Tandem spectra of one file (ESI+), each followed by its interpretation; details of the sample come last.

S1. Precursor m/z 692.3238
105.0326 60 C7H5O+
145.1007 26
159.1165 28
171.1159 30 C13H15+
173.0955 32 C12H13O+
183.1164 31 C14H15+
199.1102 36 C14H15O+
201.1269 26 C14H17O+
211.1107 33 C15H15O+
229.1241 35
261.1606 35
267.1727 50 C19H23O+
279.1742 62 C20H23O+
295.1700 74 C20H23O2+
296.1758 67 C20H24O2+•
297.1826 55 C20H25O2+
313.1793 98 C20H25O3+
314.1827 29
331.1877 50 C20H27O4+
373.2007 85 C22H29O5+
495.2400 27 C22H39O12+
615.2747 100 C33H43O11+ (C2H7NO2 lost)
ID: Composition C35H50NO13+; not identified further. Class: Prenol lipids. tR 5.3 min.

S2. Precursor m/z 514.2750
105.0325 22 C7H5O+
123.0793 13 C8H11O+
145.0999 7
147.1163 9
149.0937 7
169.0866 6
227.1425 6 C16H19O+
239.1441 7
269.1890 23 C19H25O+
279.1731 17 C20H23O+
285.1839 12 C19H25O2+
286.1908 6
297.1834 97 C20H25O2+
298.1899 9
313.1772 10 C20H25O3+
315.1947 19 C20H27O3+
419.2175 9
437.2308 8 C27H33O5+ (C2H7NO2 lost)
453.2235 7 C27H33O6+ (C2H7NO lost)
454.2309 8
479.2409 100 C29H35O6+ (H2O + NH3 lost)
480.2433 16
ID: Likely formula C29H36O7 ([M+NH4]+, ion C29H40NO7+). Class: Prenol lipids. tR 5.6 min.

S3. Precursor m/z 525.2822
95.0847 3
105.0336 14 C7H5O+
121.1015 6
161.0955 6 C11H13O+
175.1109 4
185.1317 4 C14H17+
189.1273 4
225.1640 4
227.1441 7
227.1799 4
243.1747 7 C17H23O+
255.2105 8 C19H27+
265.1935 19 C20H25+
283.2045 100 C20H27O+
284.2078 11
301.2154 19 C20H29O2+
325.2176 8
343.2267 94 C22H31O3+
344.2302 9
403.2486 3
405.2370 4
465.2611 5 C29H37O5+ (C2H4O2 lost)
ID: Composition C31H41O7+; not identified further. tR 5.4 min.

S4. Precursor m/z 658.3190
105.0336 33 C7H5O+
173.1324 14 C13H17+
195.1192 7
209.1321 9 C16H17+
223.1454 8
251.1797 46 C19H23+
269.1902 34 C19H25O+
279.1743 87 C20H23O+
280.1755 9
297.1842 100 C20H25O2+
298.1873 11
315.1947 16 C20H27O3+
339.1943 33 C22H27O3+
357.2017 17
399.2163 16 C24H31O5+
401.2059 12
419.2220 10 C27H31O4+
459.2349 7 C26H35O7+
461.2326 9 C29H33O5+
479.2437 15
521.2511 9 C31H37O7+
581.2756 41 C33H41O9+ (C2H7NO2 lost)
ID: Likely formula C35H44O11 ([M+NH4]+, ion C35H48NO11+). tR 7.4 min.

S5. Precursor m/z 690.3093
105.0336 72 C7H5O+
161.0963 21 C11H13O+
171.1185 17
175.1125 18
187.1110 20 C13H15O+
215.1065 18 C14H15O2+
227.1065 16 C15H15O2+
265.1576 17 C19H21O+
267.1746 30 C19H23O+
277.1572 18 C20H21O+
283.1684 34 C19H23O2+
295.1690 81 C20H23O2+
311.1646 45 C20H23O3+
312.1718 23 C20H24O3+•
313.1775 18 C20H25O3+
329.1739 100 C20H25O4+
371.1856 27 C22H27O5+
389.1955 44 C22H29O6+
511.2303 89 C29H35O8+
571.2540 18 C31H39O10+
613.2645 84 C33H41O11+ (C2H7NO2 lost)
614.2675 17
ID: Likely formula C35H44O13 ([M+NH4]+, ion C35H48NO13+). tR 5.4 min.

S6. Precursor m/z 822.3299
105.0340 63 C7H5O+
106.0299 31
124.0391 80 C6H6NO2+
221.1337 17
267.1728 25 C19H23O+
277.1566 63 C20H21O+
295.1673 60 C20H23O2+
355.1885 23 C22H27O4+
400.1906 17 C26H26NO3+
418.2006 23 C26H28NO4+
460.2063 37 C25H32O8+•
478.2162 27 C25H34O9+•
478.2341 25
520.2211 35 C19H38NO15+
538.2361 35
580.2404 16 C28H38NO12+
598.2626 100 C32H40NO10+
640.2759 20 C34H42NO11+
702.2908 17 C39H44NO11+
762.3050 59
763.3198 18 C41H49NO13+•
822.3273 19 C43H52NO15+ (precursor)
ID: Likely formula C43H51NO15 ([M+H]+, ion C43H52NO15+). tR 6.4 min.

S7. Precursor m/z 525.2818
95.0855 7 C7H11+
105.0326 11 C7H5O+
107.0844 7 C8H11+
109.0974 6
121.1016 11
133.1024 6
159.1165 7
161.0955 7 C11H13O+
161.1351 8
175.1481 7 C13H19+
209.1358 6
225.1612 6
243.1713 5
265.1936 23 C20H25+
282.1959 8
283.2036 100 C20H27O+
284.2101 6
301.2199 11
325.2120 5
325.2217 6 C15H33O7+
343.2258 74 C22H31O3+
465.2475 5
ID: Composition C31H41O7+; not identified further. tR 6.4 min.

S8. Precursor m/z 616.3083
105.0333 24 C7H5O+
173.0967 9 C12H13O+
199.1474 13 C15H19+
209.1320 10 C16H17+
211.1480 19 C16H19+
213.1258 12 C15H17O+
227.1418 16 C16H19O+
229.1599 12
241.1947 11 C18H25+
243.1726 8 C17H23O+
251.1785 33 C19H23+
269.1893 69 C19H25O+
279.1750 32 C20H23O+
287.1632 18 C18H23O3+
287.1988 14 C19H27O2+
297.1848 100 C20H25O2+
298.1883 11
315.1955 25 C20H27O3+
329.2105 9 C21H29O3+
339.1959 8 C22H27O3+
357.2050 34 C22H29O4+
479.2397 22 C29H35O6+
ID: Likely formula C33H42O10 ([M+NH4]+, ion C33H46NO10+). tR 5.9 min.

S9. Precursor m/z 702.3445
105.0335 28 C7H5O+
145.1023 8
197.1330 6 C15H17+
223.1493 8
225.1268 9 C16H17O+
253.1957 17 C19H25+
263.1797 100 C20H23+
264.1830 14
281.1906 100 C20H25O+
282.1925 15
299.2007 32 C20H27O2+
300.2043 6
323.2011 40 C22H27O2+
341.2130 29 C25H27N+•
383.2210 32 C24H31O4+
385.2171 9 C27H29O2+
401.2310 16 C24H33O5+
403.2276 8 C27H31O3+
443.2441 9
445.2405 10 C22H37O9+
463.2475 6 C29H35O5+
625.2977 7 C35H45O10+ (C2H7NO2 lost)
ID: Composition C37H52NO12+; not identified further. tR 7.3 min.

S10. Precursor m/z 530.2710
105.0330 15 C7H5O+
123.0791 19 C8H11O+
137.0977 11
147.0783 35
161.0969 16
165.0882 14
189.0902 14 C12H13O2+
193.0852 18 C11H13O3+
205.1236 13
207.0997 13 C12H15O3+
231.1384 15 C15H19O2+
285.1865 32
295.1654 12
303.1940 14 C19H27O3+
313.1787 100 C20H25O3+
331.1885 70 C20H27O4+
332.1946 12
435.2097 12
453.2271 47 C27H33O6+ (C2H7NO2 lost)
495.2369 14 C29H35O7+ (H2O + NH3 lost)
513.2472 14 C29H37O8+ (NH3 lost)
530.2739 12 C29H40NO8+ (precursor)
ID: Likely formula C29H36O8 ([M+NH4]+, ion C29H40NO8+). tR 5.9 min.

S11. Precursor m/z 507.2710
93.0711 5
105.0328 32 C7H5O+
149.0977 4
171.1163 8 C13H15+
197.1362 7
209.1313 21 C16H17+
209.1621 4
210.1382 4
217.2010 4
223.1451 11
241.1626 4
265.1958 100 C20H25+
266.1972 19
283.2041 45 C20H27O+
284.2095 5
325.2151 71 C22H29O2+
326.2162 13
343.2310 6
387.2332 10
405.2484 7
447.2532 4 C29H35O4+ (C2H4O2 lost)
507.2714 5 C31H39O6+ (precursor)
ID: Composition C31H39O6+; not identified further. Class: Prenol lipids. tR 8.3 min.

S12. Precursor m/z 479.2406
105.0337 63 C7H5O+
123.0798 13 C8H11O+
161.1299 13
163.1154 12
171.1171 19 C13H15+
173.0936 13
175.1138 14
177.1273 11 C12H17O+
189.1244 13
199.1469 13 C15H19+
213.1252 13
213.1626 22 C16H21+
241.1202 11 C16H17O2+
241.1878 10
269.1895 100 C19H25O+
281.1903 14 C20H25O+
285.1499 13
287.1989 21 C19H27O2+
297.1827 95 C20H25O2+
315.1927 50 C20H27O3+
409.2332 30
479.2438 19 C29H35O6+ (precursor)
ID: Composition C29H35O6+; not identified further. Class: Prenol lipids. tR 5.9 min.
Possible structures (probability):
- CC(=O)OC1C(C)=CC2(OC(=O)c3ccccc3)C(=O)C(C)=CC3C(CCC4(C)OC4C12)C3(C)C as [M+H]+, p=0.04
- CC(=O)OC12CC(C)C(OC(=O)c3ccccc3)C1C=C(C)C(O)CC(=O)C(C)(C)C=CC(C)C2=O as [M+H-H2O]+, p=0.04
- CC(=O)OC1C(C)=CC23C(=O)C(C=C(C)C(OC(=O)c4ccccc4)C12O)C1C(CC3C)C1(C)C as [M+H]+, p=0.03
- something else, p=0.89

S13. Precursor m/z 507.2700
105.0329 76 C7H5O+
145.0995 13
159.1139 11
185.0931 6
205.1656 8
215.1359 6
227.1411 6 C16H19O+
227.1718 7
241.1579 8 C17H21O+
265.1949 39 C20H25+
283.2028 73
284.2082 8
325.2149 100 C22H29O2+
325.2651 7
326.2195 11
343.2210 21
385.2301 29
386.2326 6
387.2375 11
405.2435 7 C27H33O3+
447.2548 14
447.2940 7
ID: Composition C31H39O6+; not identified further. This ion alone may not settle the call. tR 7.2 min.

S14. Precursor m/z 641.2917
95.0853 8 C7H11+
105.0337 27 C7H5O+
161.0966 7 C11H13O+
171.1178 6
173.0928 11
173.1325 11 C13H17+
201.1288 12
209.1306 14 C16H17+
227.1443 7
251.1809 26
269.1909 46 C19H25O+
279.1739 76 C20H23O+
297.1842 100 C20H25O2+
298.1848 12
311.2039 9 C14H31O7+
315.1918 14
339.1922 24
357.2062 27 C22H29O4+
419.2200 12 C27H31O4+
459.2365 10 C26H35O7+
479.2370 12
581.2648 7
ID: Composition C35H45O11+; not identified further. tR 6.8 min.

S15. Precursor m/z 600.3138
105.0328 24 C7H5O+
157.1020 4
175.1102 3
185.0960 3
197.1317 11 C15H17+
203.1062 4
209.1319 2
211.1475 11 C16H19+
213.1273 2
223.1478 5 C17H19+
225.1273 5 C16H17O+
239.1789 14 C18H23+
253.1949 11 C19H25+
263.1786 5 C20H23+
271.2047 3
281.1891 100 C20H25O+
282.1926 12
299.1995 35 C20H27O2+
300.2030 4
341.2079 5
359.2183 4
403.2205 3
ID: Likely formula C33H42O9 ([M+NH4]+, ion C33H46NO9+). Class: Prenol lipids. tR 7.1 min.

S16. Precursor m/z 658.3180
105.0334 16 C7H5O+
195.1187 17
209.1327 18 C16H17+
213.1257 8 C15H17O+
227.1407 7
237.1659 8
239.1421 8 C17H19O+
251.1774 16 C19H23+
261.1628 8 C20H21+
269.1891 22 C19H25O+
279.1739 78 C20H23O+
280.1777 9
297.1838 100 C20H25O2+
298.1862 12
315.1929 10 C20H27O3+
339.1928 49 C22H27O3+
340.1997 6
357.2043 17 C22H29O4+
399.2132 9 C24H31O5+
401.2102 6 C27H29O3+
419.2216 9 C27H31O4+
461.2268 7
ID: Likely formula C35H44O11 ([M+NH4]+, ion C35H48NO11+). tR 6.4 min.

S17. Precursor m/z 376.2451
109.1005 8 C8H13+
121.1023 3
123.1170 5 C9H15+
163.1115 6 C11H15O+
177.0890 4
189.0905 6 C12H13O2+
191.1067 32 C12H15O2+
201.1295 3
203.1074 13
213.1286 5
215.1423 11 C15H19O+
229.1216 6 C15H17O2+
229.1559 4
239.1455 3
241.1588 6 C17H21O+
243.1370 19 C16H19O2+
243.1687 7
257.1550 6
271.2050 12 C19H27O+
281.1892 15 C20H25O+ (C2H9NO3 lost)
299.1994 100 C20H27O2+ (C2H7NO2 lost)
300.2018 12
ID: Likely formula C22H30O4 ([M+NH4]+, ion C22H34NO4+). Class: Prenol lipids. tR 5.9 min.

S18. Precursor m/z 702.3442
105.0333 15 C7H5O+
159.1171 7
173.0916 7
223.1515 7
227.1287 21 C15H17NO+•
245.1387 44 C12H21O5+
253.1969 13
261.2211 7 C18H29O+
263.1805 55
264.1797 7 C12H26NO5+
281.1907 100 C20H25O+
282.1938 11
299.1999 22 C20H27O2+
323.1990 44 C22H27O2+
335.2592 26
341.2102 24 C22H29O3+
383.2227 18
385.2094 6
403.2302 8 C20H35O8+
445.2348 8 C29H33O4+
463.2508 9 C22H39O10+
505.3474 18
ID: Composition C37H52NO12+; not identified further. tR 7.8 min.

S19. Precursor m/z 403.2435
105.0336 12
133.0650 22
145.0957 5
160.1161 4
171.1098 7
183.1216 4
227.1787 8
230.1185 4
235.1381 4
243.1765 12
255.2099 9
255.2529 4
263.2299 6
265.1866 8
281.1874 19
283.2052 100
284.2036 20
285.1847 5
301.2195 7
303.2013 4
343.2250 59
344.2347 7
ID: Unassigned. tR 6.4 min.

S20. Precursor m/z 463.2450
105.0317 13
121.1008 6
145.1017 8
147.0445 5 C9H7O2+
147.1130 5
161.0932 5
165.0540 9 C9H9O3+
187.1100 5 C13H15O+
197.1326 9 C15H17+
211.1457 6
225.1260 8 C16H17O+
239.1418 5 C17H19O+
239.1817 6
253.1949 10 C19H25+
263.2344 8
281.1893 100 C20H25O+
281.2444 13
282.1909 9
299.2001 33 C20H27O2+
403.2209 11
447.3181 5
463.2517 7 C29H35O5+ (precursor)
ID: Composition C29H35O5+; not identified further. tR 6.0 min.

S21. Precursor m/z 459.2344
137.0610 11
171.1133 9
173.1284 47
175.1343 11
175.1491 11
187.1548 12
191.1824 13
195.1145 10
200.1163 10
223.1087 10
229.1951 10 C17H25+
239.1479 9 C10H23O6+
241.1565 16 C17H21O+
251.1808 10
269.1879 13 C19H25O+
279.1729 100 C20H23O+
280.1655 9
297.1842 54 C20H25O2+
339.1877 11
399.2161 10 C24H31O5+ (C2H4O2 lost)
441.3295 9
459.2277 24
ID: Composition C26H35O7+; not identified further. tR 7.1 min.

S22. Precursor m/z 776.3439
105.0342 46 C7H5O+
249.1651 14
267.1716 24
277.1578 75 C20H21O+
295.1699 100 C20H23O2+
296.1707 15
313.1798 48 C20H25O3+
319.1684 15 C22H23O2+
337.1777 47 C22H25O3+
355.1875 80 C22H27O4+
356.1921 11
373.2013 28 C22H29O5+
397.1998 53 C24H29O5+
399.1983 10 C20H31O8+
415.2113 57 C24H31O6+
439.2096 9 C26H31O6+
457.2162 38
475.2326 15 C26H35O8+
517.2443 24
535.2461 11
681.2910 11 C37H45O12+ (C2H9NO3 lost)
699.2939 11
ID: Composition C39H54NO15+; not identified further. tR 6.1 min.

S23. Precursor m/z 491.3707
121.1011 20
123.1159 5 C9H15+
147.1174 9
149.1323 5 C11H17+
161.1326 20
163.1481 5 C12H19+
165.1271 8 C11H17O+
173.1331 6
175.1477 14 C13H19+
179.1422 6 C12H19O+
187.1480 7 C14H19+
189.1643 7 C14H21+
191.1429 8 C13H19O+
205.1581 7 C14H21O+
337.2356 15 C20H33O4+
427.3560 6 C29H47O2+ (CH2O2 + H2O lost)
445.3660 16 C29H49O3+ (CH2O2 lost)
455.3509 46 C30H47O3+ (2 H2O lost)
456.3541 10
473.3619 100 C30H49O4+ (H2O lost)
474.3656 22
491.3738 8 C30H51O5+ (precursor)
ID: Best ion formula, uncertain: C30H51O5+. tR 5.4 min.

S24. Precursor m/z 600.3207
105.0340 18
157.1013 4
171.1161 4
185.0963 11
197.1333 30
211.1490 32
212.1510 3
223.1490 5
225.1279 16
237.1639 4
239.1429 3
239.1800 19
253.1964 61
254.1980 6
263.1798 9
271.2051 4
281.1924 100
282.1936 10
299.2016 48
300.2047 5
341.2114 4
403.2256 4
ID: Not annotated. tR 8.0 min.

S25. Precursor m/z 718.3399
81.0700 4 C6H9+
95.0856 6 C7H11+
105.0330 19 C7H5O+
121.0641 6 C8H9O+
159.1181 21
171.1185 16
175.1148 4
183.1175 4
246.1427 4
251.1834 7 C12H27O5+
261.1639 100 C20H21+
262.1727 13
279.1758 65
280.1752 13 C12H26NO6+
297.1897 13 C13H29O7+
321.1866 24
401.2094 21 C27H29O3+
443.2194 20
461.2324 86 C29H33O5+
461.3083 5 C24H45O8+
462.2364 19
521.2550 6
ID: Likely formula C37H48O13 ([M+NH4]+, ion C37H52NO13+). Class: Prenol lipids. tR 6.5 min.

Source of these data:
Source given for the study: eudicotyledons
Mass spectrometer: Maxis II q-TOF
Preparation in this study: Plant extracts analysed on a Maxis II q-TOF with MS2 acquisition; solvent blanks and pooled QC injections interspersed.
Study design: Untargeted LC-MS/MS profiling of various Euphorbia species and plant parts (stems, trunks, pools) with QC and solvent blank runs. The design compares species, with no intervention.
Title: Various plant parts
Repository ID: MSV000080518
